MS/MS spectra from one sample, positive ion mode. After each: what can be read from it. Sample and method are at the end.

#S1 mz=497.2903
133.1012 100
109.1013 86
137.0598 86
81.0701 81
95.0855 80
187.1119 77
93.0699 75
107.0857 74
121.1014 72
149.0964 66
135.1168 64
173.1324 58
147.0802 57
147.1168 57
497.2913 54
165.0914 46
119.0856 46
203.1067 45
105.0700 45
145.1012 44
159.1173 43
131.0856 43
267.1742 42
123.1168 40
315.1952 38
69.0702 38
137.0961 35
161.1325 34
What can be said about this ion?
Level 4: C30H41O6+. It comes off at 4.3 min.
Annotated peaks: 497.2913 = C30H41O6+ precursor; 315.1952 = C20H27O3+; 267.1742 = C19H23O+; 203.1067 = C13H15O2+; 187.1119 = C13H15O+; 173.1324 = C13H17+; 165.0914 = C10H13O2+; 161.1325 = C12H17+; 149.0964 = C10H13O+; 147.0802 = C10H11O+; 137.0961 = C9H13O+; 137.0598 = C8H9O2+; 135.1168 = C10H15+; 123.1168 = C9H15+; 119.0856 = C9H11+; 109.1013 = C8H13+; 107.0857 = C8H11+; 105.0700 = C8H9+; 95.0855 = C7H11+; 93.0699 = C7H9+; 81.0701 = C6H9+; 69.0702 = C5H9+

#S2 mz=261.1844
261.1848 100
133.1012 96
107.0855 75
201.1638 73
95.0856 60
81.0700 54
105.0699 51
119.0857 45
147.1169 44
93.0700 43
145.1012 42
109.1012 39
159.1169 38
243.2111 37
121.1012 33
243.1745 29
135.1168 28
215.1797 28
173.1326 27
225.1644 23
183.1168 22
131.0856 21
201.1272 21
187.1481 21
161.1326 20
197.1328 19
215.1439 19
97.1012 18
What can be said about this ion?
The ion is C17H25O2+. It comes off at 4.3 min.
Annotated peaks: 261.1848 = C17H25O2+ precursor; 243.1745 = C17H23O+ (loss of H2O); 225.1644 = C17H21+ (loss of 2 H2O); 215.1797 = C16H23+ (loss of CH2O2); 215.1439 = C15H19O+ (loss of C2H6O); 201.1638 = C15H21+ (loss of C2H4O2); 201.1272 = C14H17O+ (loss of C3H8O); 197.1328 = C15H17+ (loss of C2H8O2); 187.1481 = C14H19+ (loss of C3H6O2); 183.1168 = C14H15+ (loss of C3H10O2); 173.1326 = C13H17+ (loss of C4H8O2); 161.1326 = C12H17+; 135.1168 = C10H15+; 119.0857 = C9H11+; 109.1012 = C8H13+; 107.0855 = C8H11+; 105.0699 = C8H9+; 97.1012 = C7H13+; 95.0856 = C7H11+; 93.0700 = C7H9+; 81.0700 = C6H9+

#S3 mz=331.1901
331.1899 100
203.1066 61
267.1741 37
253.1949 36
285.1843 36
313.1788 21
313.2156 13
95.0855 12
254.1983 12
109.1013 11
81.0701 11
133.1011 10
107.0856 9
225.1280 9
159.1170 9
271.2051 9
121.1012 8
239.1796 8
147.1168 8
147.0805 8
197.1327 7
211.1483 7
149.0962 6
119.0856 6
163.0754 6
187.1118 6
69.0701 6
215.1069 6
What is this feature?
The ion is C20H27O4+. It comes off at 4.6 min.
Annotated peaks: 331.1899 = C20H27O4+ precursor; 313.1788 = C20H25O3+ (loss of H2O); 285.1843 = C19H25O2+ (loss of CH2O2); 267.1741 = C19H23O+ (loss of CH2O2 + H2O); 253.1949 = C19H25+ (loss of CH2O4); 239.1796 = C18H23+ (loss of C2H4O4); 225.1280 = C16H17O+; 215.1069 = C14H15O2+; 211.1483 = C16H19+; 203.1066 = C13H15O2+; 197.1327 = C15H17+; 187.1118 = C13H15O+; 163.0754 = C10H11O2+; 149.0962 = C10H13O+; 147.0805 = C10H11O+; 119.0856 = C9H11+; 109.1013 = C8H13+; 107.0856 = C8H11+; 95.0855 = C7H11+; 81.0701 = C6H9+; 69.0701 = C5H9+

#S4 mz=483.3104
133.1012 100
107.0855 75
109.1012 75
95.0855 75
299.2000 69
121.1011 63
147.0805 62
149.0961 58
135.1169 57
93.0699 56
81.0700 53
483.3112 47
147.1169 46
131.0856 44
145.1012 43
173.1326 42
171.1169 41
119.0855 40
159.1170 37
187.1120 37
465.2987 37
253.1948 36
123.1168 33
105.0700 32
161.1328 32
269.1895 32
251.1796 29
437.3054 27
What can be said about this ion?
Best ion formula, uncertain: C30H43O5+. Another ion of the same compound would help confirm this. It comes off at 4.3 min.
Annotated peaks: 483.3112 = C30H43O5+ precursor; 465.2987 = C30H41O4+ (loss of H2O); 437.3054 = C29H41O3+ (loss of CH2O2); 299.2000 = C20H27O2+; 269.1895 = C19H25O+; 253.1948 = C19H25+; 251.1796 = C19H23+; 187.1120 = C13H15O+; 173.1326 = C13H17+; 171.1169 = C13H15+; 161.1328 = C12H17+; 149.0961 = C10H13O+; 147.0805 = C10H11O+; 135.1169 = C10H15+; 123.1168 = C9H15+; 119.0855 = C9H11+; 109.1012 = C8H13+; 107.0855 = C8H11+; 105.0700 = C8H9+; 95.0855 = C7H11+; 93.0699 = C7H9+; 81.0700 = C6H9+

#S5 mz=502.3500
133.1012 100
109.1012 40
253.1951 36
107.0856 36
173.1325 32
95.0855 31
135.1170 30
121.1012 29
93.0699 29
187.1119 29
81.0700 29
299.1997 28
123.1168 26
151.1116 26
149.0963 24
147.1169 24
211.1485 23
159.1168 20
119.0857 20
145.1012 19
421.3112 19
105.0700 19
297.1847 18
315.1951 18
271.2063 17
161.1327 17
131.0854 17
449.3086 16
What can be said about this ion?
Ion C30H48NO5+, likely [M+NH4]+ of C30H44O5; structure open. It comes off at 4.6 min.
Annotated peaks: 421.3112 = C29H41O2+ (loss of CH7NO3); 315.1951 = C20H27O3+; 299.1997 = C20H27O2+; 297.1847 = C20H25O2+; 271.2063 = C19H27O+; 253.1951 = C19H25+; 211.1485 = C16H19+; 187.1119 = C13H15O+; 173.1325 = C13H17+; 161.1327 = C12H17+; 151.1116 = C10H15O+; 149.0963 = C10H13O+; 135.1170 = C10H15+; 123.1168 = C9H15+; 119.0857 = C9H11+; 109.1012 = C8H13+; 107.0856 = C8H11+; 105.0700 = C8H9+; 95.0855 = C7H11+; 93.0699 = C7H9+; 81.0700 = C6H9+

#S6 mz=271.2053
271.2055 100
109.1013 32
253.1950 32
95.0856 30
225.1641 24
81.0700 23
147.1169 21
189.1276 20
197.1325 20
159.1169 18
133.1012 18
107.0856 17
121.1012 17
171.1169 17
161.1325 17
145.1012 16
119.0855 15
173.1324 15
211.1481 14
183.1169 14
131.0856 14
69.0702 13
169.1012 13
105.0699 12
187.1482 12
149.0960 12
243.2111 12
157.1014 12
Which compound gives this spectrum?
The ion is C19H27O+. It comes off at 4.6 min.
Annotated peaks: 271.2055 = C19H27O+ precursor; 253.1950 = C19H25+ (loss of H2O); 243.2111 = C18H27+ (loss of CO); 225.1641 = C17H21+ (loss of C2H6O); 211.1481 = C16H19+ (loss of C3H8O); 197.1325 = C15H17+ (loss of C4H10O); 189.1276 = C13H17O+ (loss of C6H10); 187.1482 = C14H19+ (loss of C5H8O); 183.1169 = C14H15+ (loss of C5H12O); 173.1324 = C13H17+ (loss of C6H10O); 171.1169 = C13H15+; 169.1012 = C13H13+; 161.1325 = C12H17+; 157.1014 = C12H13+; 149.0960 = C10H13O+; 119.0855 = C9H11+; 109.1013 = C8H13+; 107.0856 = C8H11+; 105.0699 = C8H9+; 95.0856 = C7H11+; 81.0700 = C6H9+; 69.0702 = C5H9+

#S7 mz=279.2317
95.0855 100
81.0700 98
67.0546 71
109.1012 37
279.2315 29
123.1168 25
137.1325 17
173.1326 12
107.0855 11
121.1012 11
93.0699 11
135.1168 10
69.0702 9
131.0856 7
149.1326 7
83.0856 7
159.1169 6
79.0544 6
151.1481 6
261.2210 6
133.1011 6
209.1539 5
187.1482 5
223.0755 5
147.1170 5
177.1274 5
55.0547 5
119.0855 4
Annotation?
The ion is C18H31O2+. Class: Fatty Acyls. It comes off at 4.4 min.
Annotated peaks: 279.2315 = C18H31O2+ precursor; 261.2210 = C18H29O+ (loss of H2O); 209.1539 = C13H21O2+ (loss of C5H10); 177.1274 = C12H17O+; 151.1481 = C11H19+; 149.1326 = C11H17+; 137.1325 = C10H17+; 135.1168 = C10H15+; 123.1168 = C9H15+; 119.0855 = C9H11+; 109.1012 = C8H13+; 107.0855 = C8H11+; 95.0855 = C7H11+; 93.0699 = C7H9+; 83.0856 = C6H11+; 81.0700 = C6H9+; 79.0544 = C6H7+; 69.0702 = C5H9+; 67.0546 = C5H7+; 55.0547 = C4H7+

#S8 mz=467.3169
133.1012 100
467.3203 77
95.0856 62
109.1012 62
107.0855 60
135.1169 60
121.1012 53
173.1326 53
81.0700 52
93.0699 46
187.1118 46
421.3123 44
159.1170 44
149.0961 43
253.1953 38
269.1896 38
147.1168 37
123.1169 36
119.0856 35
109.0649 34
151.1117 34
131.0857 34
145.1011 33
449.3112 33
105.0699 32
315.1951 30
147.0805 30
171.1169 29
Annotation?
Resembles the [M+H-H2O]+ spectrum of enoxolone (CC1(C(=O)O)CCC2(C)CCC3(C)C(=CC(=O)C4C5(C)CCC(O)C(C)(C)C5CCC43C)C2C1, m/z 453.3363); the precursor differs by +O -H2. That gives C30H43O4+. The scaffold is a hypothesis. It comes off at 4.6 min.
Annotated peaks: 467.3203 = C30H43O4+ precursor; 421.3123 = C29H41O2+ (loss of CH2O2); 187.1118 = C13H15O+; 173.1326 = C13H17+; 171.1169 = C13H15+; 149.0961 = C10H13O+; 147.0805 = C10H11O+; 135.1169 = C10H15+; 123.1169 = C9H15+; 119.0856 = C9H11+; 109.1012 = C8H13+; 109.0649 = C7H9O+; 107.0855 = C8H11+; 105.0699 = C8H9+; 95.0856 = C7H11+; 93.0699 = C7H9+; 81.0700 = C6H9+

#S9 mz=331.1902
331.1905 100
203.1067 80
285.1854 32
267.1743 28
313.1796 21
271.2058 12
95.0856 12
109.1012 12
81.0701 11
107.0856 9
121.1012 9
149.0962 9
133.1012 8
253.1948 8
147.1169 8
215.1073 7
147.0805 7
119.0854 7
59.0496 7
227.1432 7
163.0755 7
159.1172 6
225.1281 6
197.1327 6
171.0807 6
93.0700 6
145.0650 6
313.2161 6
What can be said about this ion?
The ion is C20H27O4+. It comes off at 4.4 min.
Annotated peaks: 331.1905 = C20H27O4+ precursor; 313.1796 = C20H25O3+ (loss of H2O); 285.1854 = C19H25O2+ (loss of CH2O2); 267.1743 = C19H23O+ (loss of CH2O2 + H2O); 253.1948 = C19H25+ (loss of CH2O4); 227.1432 = C16H19O+; 225.1281 = C16H17O+; 215.1073 = C14H15O2+; 203.1067 = C13H15O2+; 197.1327 = C15H17+; 171.0807 = C12H11O+; 163.0755 = C10H11O2+; 149.0962 = C10H13O+; 147.0805 = C10H11O+; 145.0650 = C10H9O+; 119.0854 = C9H11+; 109.1012 = C8H13+; 107.0856 = C8H11+; 95.0856 = C7H11+; 93.0700 = C7H9+; 81.0701 = C6H9+; 59.0496 = C3H7O+

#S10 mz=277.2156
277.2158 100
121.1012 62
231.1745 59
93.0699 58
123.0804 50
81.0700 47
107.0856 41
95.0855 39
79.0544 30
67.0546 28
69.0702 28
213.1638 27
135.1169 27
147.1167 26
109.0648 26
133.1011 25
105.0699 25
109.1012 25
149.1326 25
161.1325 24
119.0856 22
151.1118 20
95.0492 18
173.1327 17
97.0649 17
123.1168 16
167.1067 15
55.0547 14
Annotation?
The ion is C18H29O2+. Class: Fatty Acyls. It comes off at 4.6 min.
Annotated peaks: 277.2158 = C18H29O2+ precursor; 231.1745 = C16H23O+ (loss of C2H6O); 213.1638 = C16H21+ (loss of C2H8O2); 173.1327 = C13H17+; 167.1067 = C10H15O2+; 161.1325 = C12H17+; 151.1118 = C10H15O+; 149.1326 = C11H17+; 135.1169 = C10H15+; 123.1168 = C9H15+; 123.0804 = C8H11O+; 119.0856 = C9H11+; 109.1012 = C8H13+; 109.0648 = C7H9O+; 107.0856 = C8H11+; 105.0699 = C8H9+; 97.0649 = C6H9O+; 95.0855 = C7H11+; 95.0492 = C6H7O+; 93.0699 = C7H9+; 81.0700 = C6H9+; 79.0544 = C6H7+; 69.0702 = C5H9+; 67.0546 = C5H7+; 55.0547 = C4H7+

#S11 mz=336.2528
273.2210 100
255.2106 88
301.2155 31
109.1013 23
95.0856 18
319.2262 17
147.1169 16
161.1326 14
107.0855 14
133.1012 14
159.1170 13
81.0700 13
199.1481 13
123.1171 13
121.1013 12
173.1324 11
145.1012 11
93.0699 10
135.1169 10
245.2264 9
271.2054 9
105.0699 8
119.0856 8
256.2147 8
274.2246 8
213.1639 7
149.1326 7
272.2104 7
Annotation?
The ion is C20H34NO3+. Class: Prenol lipids. It comes off at 4.4 min.
Annotated peaks: 319.2262 = C20H31O3+ (loss of NH3); 301.2155 = C20H29O2+ (loss of H2O + NH3); 273.2210 = C19H29O+ (loss of CH5NO2); 271.2054 = C19H27O+ (loss of CH7NO2); 255.2106 = C19H27+ (loss of CH7NO3); 245.2264 = C18H29+ (loss of C2H5NO3); 173.1324 = C13H17+; 161.1326 = C12H17+; 149.1326 = C11H17+; 135.1169 = C10H15+; 123.1171 = C9H15+; 119.0856 = C9H11+; 109.1013 = C8H13+; 107.0855 = C8H11+; 105.0699 = C8H9+; 95.0856 = C7H11+; 93.0699 = C7H9+; 81.0700 = C6H9+

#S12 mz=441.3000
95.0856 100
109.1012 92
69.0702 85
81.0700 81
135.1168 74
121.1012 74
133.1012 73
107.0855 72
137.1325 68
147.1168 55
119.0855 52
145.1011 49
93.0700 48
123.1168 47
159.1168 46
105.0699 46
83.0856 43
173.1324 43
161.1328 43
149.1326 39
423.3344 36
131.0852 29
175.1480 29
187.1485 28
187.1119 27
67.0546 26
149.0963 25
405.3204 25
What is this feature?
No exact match. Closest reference: Zizyberanalic acid, C=C(C)C1CCC2(C(=O)O)CCC3(C)C(CCC4C5(C)C(C=O)C(O)C(C)(C)C5CCC43C)C12 ([M+H]+ 471.3469), shifted by -30.0470 (-C2H6). Formula C28H40O4, [M+H]+. The scaffold is a hypothesis. It comes off at 4.6 min.
Annotated peaks: 187.1485 = C14H19+; 175.1480 = C13H19+; 173.1324 = C13H17+; 161.1328 = C12H17+; 149.1326 = C11H17+; 149.0963 = C10H13O+; 135.1168 = C10H15+; 123.1168 = C9H15+; 119.0855 = C9H11+; 109.1012 = C8H13+; 107.0855 = C8H11+; 105.0699 = C8H9+; 95.0856 = C7H11+; 93.0700 = C7H9+; 83.0856 = C6H11+; 81.0700 = C6H9+; 69.0702 = C5H9+; 67.0546 = C5H7+

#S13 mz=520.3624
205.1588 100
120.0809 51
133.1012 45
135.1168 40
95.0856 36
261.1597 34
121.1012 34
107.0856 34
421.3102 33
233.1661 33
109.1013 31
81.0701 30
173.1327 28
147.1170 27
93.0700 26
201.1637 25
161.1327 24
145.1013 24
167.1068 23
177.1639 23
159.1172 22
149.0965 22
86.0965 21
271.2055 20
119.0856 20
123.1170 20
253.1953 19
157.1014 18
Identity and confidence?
The ion is C30H50NO6+. It comes off at 4.4 min.
Annotated peaks: 421.3102 = C29H41O2+ (loss of CH9NO4); 271.2055 = C19H27O+; 253.1953 = C19H25+; 205.1588 = C14H21O+; 201.1637 = C15H21+; 177.1639 = C13H21+; 173.1327 = C13H17+; 167.1068 = C10H15O2+; 161.1327 = C12H17+; 157.1014 = C12H13+; 149.0965 = C10H13O+; 135.1168 = C10H15+; 123.1170 = C9H15+; 119.0856 = C9H11+; 109.1013 = C8H13+; 107.0856 = C8H11+; 95.0856 = C7H11+; 93.0700 = C7H9+; 81.0701 = C6H9+

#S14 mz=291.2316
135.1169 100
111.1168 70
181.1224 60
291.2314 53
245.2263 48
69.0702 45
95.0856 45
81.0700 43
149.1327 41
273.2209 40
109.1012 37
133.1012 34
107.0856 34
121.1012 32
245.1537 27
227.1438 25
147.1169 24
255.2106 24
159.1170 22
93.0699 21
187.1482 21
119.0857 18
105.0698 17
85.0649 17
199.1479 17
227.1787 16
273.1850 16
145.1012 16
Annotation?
The ion is C19H31O2+. It comes off at 4.5 min.
Annotated peaks: 291.2314 = C19H31O2+ precursor; 273.2209 = C19H29O+ (loss of H2O); 255.2106 = C19H27+ (loss of 2 H2O); 245.2263 = C18H29+ (loss of CH2O2); 227.1787 = C17H23+ (loss of C2H8O2); 187.1482 = C14H19+; 181.1224 = C11H17O2+; 149.1327 = C11H17+; 135.1169 = C10H15+; 119.0857 = C9H11+; 111.1168 = C8H15+; 109.1012 = C8H13+; 107.0856 = C8H11+; 105.0698 = C8H9+; 95.0856 = C7H11+; 93.0699 = C7H9+; 85.0649 = C5H9O+; 81.0700 = C6H9+; 69.0702 = C5H9+

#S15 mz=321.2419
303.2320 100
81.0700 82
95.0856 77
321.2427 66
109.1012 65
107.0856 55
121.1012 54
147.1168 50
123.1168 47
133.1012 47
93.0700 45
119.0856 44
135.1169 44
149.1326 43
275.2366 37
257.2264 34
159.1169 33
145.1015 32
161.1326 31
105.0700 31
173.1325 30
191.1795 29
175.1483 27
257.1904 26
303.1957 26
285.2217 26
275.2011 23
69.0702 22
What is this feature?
The ion is C20H33O3+. It comes off at 4.5 min.
Annotated peaks: 321.2427 = C20H33O3+ precursor; 303.2320 = C20H31O2+ (loss of H2O); 285.2217 = C20H29O+ (loss of 2 H2O); 275.2366 = C19H31O+ (loss of CH2O2); 275.2011 = C18H27O2+ (loss of C2H6O); 257.2264 = C19H29+ (loss of CH2O2 + H2O); 257.1904 = C18H25O+ (loss of C2H8O2); 191.1795 = C14H23+; 175.1483 = C13H19+; 173.1325 = C13H17+; 161.1326 = C12H17+; 149.1326 = C11H17+; 135.1169 = C10H15+; 123.1168 = C9H15+; 119.0856 = C9H11+; 109.1012 = C8H13+; 107.0856 = C8H11+; 105.0700 = C8H9+; 95.0856 = C7H11+; 93.0700 = C7H9+; 81.0700 = C6H9+; 69.0702 = C5H9+

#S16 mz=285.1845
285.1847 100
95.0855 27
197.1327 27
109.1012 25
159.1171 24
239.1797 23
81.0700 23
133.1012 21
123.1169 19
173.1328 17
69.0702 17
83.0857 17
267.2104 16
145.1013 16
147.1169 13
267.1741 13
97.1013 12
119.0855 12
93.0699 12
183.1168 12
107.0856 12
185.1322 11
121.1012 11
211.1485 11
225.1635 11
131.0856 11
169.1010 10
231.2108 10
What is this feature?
The ion is C19H25O2+. It comes off at 4.6 min.
Annotated peaks: 285.1847 = C19H25O2+ precursor; 267.1741 = C19H23O+ (loss of H2O); 239.1797 = C18H23+ (loss of CH2O2); 225.1635 = C17H21+ (loss of C2H4O2); 211.1485 = C16H19+ (loss of C3H6O2); 197.1327 = C15H17+ (loss of C4H8O2); 185.1322 = C14H17+; 183.1168 = C14H15+; 173.1328 = C13H17+; 169.1010 = C13H13+; 123.1169 = C9H15+; 119.0855 = C9H11+; 109.1012 = C8H13+; 107.0856 = C8H11+; 97.1013 = C7H13+; 95.0855 = C7H11+; 93.0699 = C7H9+; 83.0857 = C6H11+; 81.0700 = C6H9+; 69.0702 = C5H9+

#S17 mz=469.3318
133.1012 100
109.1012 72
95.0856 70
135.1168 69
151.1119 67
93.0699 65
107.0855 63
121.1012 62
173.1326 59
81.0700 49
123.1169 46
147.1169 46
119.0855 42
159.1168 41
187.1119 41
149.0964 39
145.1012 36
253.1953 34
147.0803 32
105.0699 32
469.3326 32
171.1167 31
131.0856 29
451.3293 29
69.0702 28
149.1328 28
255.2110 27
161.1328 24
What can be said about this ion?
Ion C30H45O4+, likely [M+H]+ of C30H44O4; structure open. Class: Prenol lipids. It comes off at 4.6 min.
Annotated peaks: 469.3326 = C30H45O4+ precursor; 255.2110 = C19H27+; 253.1953 = C19H25+; 187.1119 = C13H15O+; 173.1326 = C13H17+; 171.1167 = C13H15+; 161.1328 = C12H17+; 151.1119 = C10H15O+; 149.1328 = C11H17+; 149.0964 = C10H13O+; 147.0803 = C10H11O+; 135.1168 = C10H15+; 123.1169 = C9H15+; 119.0855 = C9H11+; 109.1012 = C8H13+; 107.0855 = C8H11+; 105.0699 = C8H9+; 95.0856 = C7H11+; 93.0699 = C7H9+; 81.0700 = C6H9+; 69.0702 = C5H9+

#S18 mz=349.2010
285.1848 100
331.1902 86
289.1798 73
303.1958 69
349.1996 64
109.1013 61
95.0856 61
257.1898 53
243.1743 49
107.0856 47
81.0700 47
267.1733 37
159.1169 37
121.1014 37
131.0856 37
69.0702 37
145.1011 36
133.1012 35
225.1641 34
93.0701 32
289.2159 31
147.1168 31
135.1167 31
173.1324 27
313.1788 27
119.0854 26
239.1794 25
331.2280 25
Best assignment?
The ion is C20H29O5+. It comes off at 4.6 min.
Annotated peaks: 349.1996 = C20H29O5+ precursor; 331.1902 = C20H27O4+ (loss of H2O); 313.1788 = C20H25O3+ (loss of 2 H2O); 303.1958 = C19H27O3+ (loss of CH2O2); 289.1798 = C18H25O3+ (loss of C2H4O2); 285.1848 = C19H25O2+ (loss of CH2O2 + H2O); 267.1733 = C19H23O+ (loss of CH6O4); 257.1898 = C18H25O+ (loss of C2H4O4); 243.1743 = C17H23O+; 239.1794 = C18H23+; 225.1641 = C17H21+; 173.1324 = C13H17+; 135.1167 = C10H15+; 119.0854 = C9H11+; 109.1013 = C8H13+; 107.0856 = C8H11+; 95.0856 = C7H11+; 93.0701 = C7H9+; 81.0700 = C6H9+; 69.0702 = C5H9+

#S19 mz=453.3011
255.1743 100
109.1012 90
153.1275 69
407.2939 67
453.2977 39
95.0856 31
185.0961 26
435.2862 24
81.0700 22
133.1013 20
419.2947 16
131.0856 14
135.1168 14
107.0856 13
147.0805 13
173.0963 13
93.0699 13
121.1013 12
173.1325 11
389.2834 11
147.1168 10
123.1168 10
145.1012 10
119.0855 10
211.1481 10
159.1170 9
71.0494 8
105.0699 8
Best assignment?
The ion is C29H41O4+. It comes off at 4.6 min.
Annotated peaks: 453.2977 = C29H41O4+ precursor; 407.2939 = C28H39O2+ (loss of CH2O2); 389.2834 = C28H37O+ (loss of CH2O2 + H2O); 255.1743 = C18H23O+; 211.1481 = C16H19+; 185.0961 = C13H13O+; 173.1325 = C13H17+; 173.0963 = C12H13O+; 153.1275 = C10H17O+; 147.0805 = C10H11O+; 135.1168 = C10H15+; 123.1168 = C9H15+; 119.0855 = C9H11+; 109.1012 = C8H13+; 107.0856 = C8H11+; 105.0699 = C8H9+; 95.0856 = C7H11+; 93.0699 = C7H9+; 81.0700 = C6H9+; 71.0494 = C4H7O+

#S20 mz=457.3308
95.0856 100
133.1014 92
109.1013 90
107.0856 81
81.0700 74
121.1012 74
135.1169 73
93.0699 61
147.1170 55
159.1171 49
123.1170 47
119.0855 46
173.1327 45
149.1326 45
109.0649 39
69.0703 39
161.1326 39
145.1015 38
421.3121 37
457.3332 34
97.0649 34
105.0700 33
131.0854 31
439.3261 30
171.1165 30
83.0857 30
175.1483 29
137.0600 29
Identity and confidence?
The ion is C29H45O4+. It comes off at 4.5 min.
Annotated peaks: 457.3332 = C29H45O4+ precursor; 421.3121 = C29H41O2+ (loss of 2 H2O); 175.1483 = C13H19+; 173.1327 = C13H17+; 171.1165 = C13H15+; 161.1326 = C12H17+; 149.1326 = C11H17+; 137.0600 = C8H9O2+; 135.1169 = C10H15+; 123.1170 = C9H15+; 119.0855 = C9H11+; 109.1013 = C8H13+; 109.0649 = C7H9O+; 107.0856 = C8H11+; 105.0700 = C8H9+; 97.0649 = C6H9O+; 95.0856 = C7H11+; 93.0699 = C7H9+; 83.0857 = C6H11+; 81.0700 = C6H9+; 69.0703 = C5H9+

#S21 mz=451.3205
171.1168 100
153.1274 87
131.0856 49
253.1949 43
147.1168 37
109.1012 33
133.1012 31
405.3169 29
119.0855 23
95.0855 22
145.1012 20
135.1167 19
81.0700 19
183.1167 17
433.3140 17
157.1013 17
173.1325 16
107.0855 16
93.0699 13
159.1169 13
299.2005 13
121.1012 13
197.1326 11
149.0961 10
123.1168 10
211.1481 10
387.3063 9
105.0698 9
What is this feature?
The ion is C30H43O3+. Class: Prenol lipids. It comes off at 4.5 min.
Annotated peaks: 405.3169 = C29H41O+ (loss of CH2O2); 387.3063 = C29H39+ (loss of CH2O2 + H2O); 299.2005 = C20H27O2+; 253.1949 = C19H25+; 211.1481 = C16H19+; 197.1326 = C15H17+; 183.1167 = C14H15+; 173.1325 = C13H17+; 171.1168 = C13H15+; 157.1013 = C12H13+; 153.1274 = C10H17O+; 149.0961 = C10H13O+; 135.1167 = C10H15+; 123.1168 = C9H15+; 119.0855 = C9H11+; 109.1012 = C8H13+; 107.0855 = C8H11+; 105.0698 = C8H9+; 95.0855 = C7H11+; 93.0699 = C7H9+; 81.0700 = C6H9+

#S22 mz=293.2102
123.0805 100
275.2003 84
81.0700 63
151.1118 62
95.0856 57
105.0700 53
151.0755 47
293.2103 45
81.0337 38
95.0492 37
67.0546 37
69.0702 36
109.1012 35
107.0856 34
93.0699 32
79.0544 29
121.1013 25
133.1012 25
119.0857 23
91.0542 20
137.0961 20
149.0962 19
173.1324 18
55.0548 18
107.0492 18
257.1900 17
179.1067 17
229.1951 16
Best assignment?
The ion is C18H29O3+. Class: Fatty Acyls. It comes off at 4.4 min.
Annotated peaks: 293.2103 = C18H29O3+ precursor; 275.2003 = C18H27O2+ (loss of H2O); 257.1900 = C18H25O+ (loss of 2 H2O); 229.1951 = C17H25+ (loss of CH2O2 + H2O); 179.1067 = C11H15O2+; 173.1324 = C13H17+; 151.1118 = C10H15O+; 151.0755 = C9H11O2+; 149.0962 = C10H13O+; 137.0961 = C9H13O+; 123.0805 = C8H11O+; 119.0857 = C9H11+; 109.1012 = C8H13+; 107.0856 = C8H11+; 107.0492 = C7H7O+; 105.0700 = C8H9+; 95.0856 = C7H11+; 95.0492 = C6H7O+; 93.0699 = C7H9+; 91.0542 = C7H7+; 81.0700 = C6H9+; 81.0337 = C5H5O+; 79.0544 = C6H7+; 69.0702 = C5H9+; 67.0546 = C5H7+; 55.0548 = C4H7+

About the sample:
Source given for the study: environmental samples
Acquired on: Q Exactive
Preparation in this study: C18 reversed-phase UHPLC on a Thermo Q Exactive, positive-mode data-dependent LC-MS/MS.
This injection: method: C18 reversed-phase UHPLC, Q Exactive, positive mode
Title: EMP 500 Metabolomics
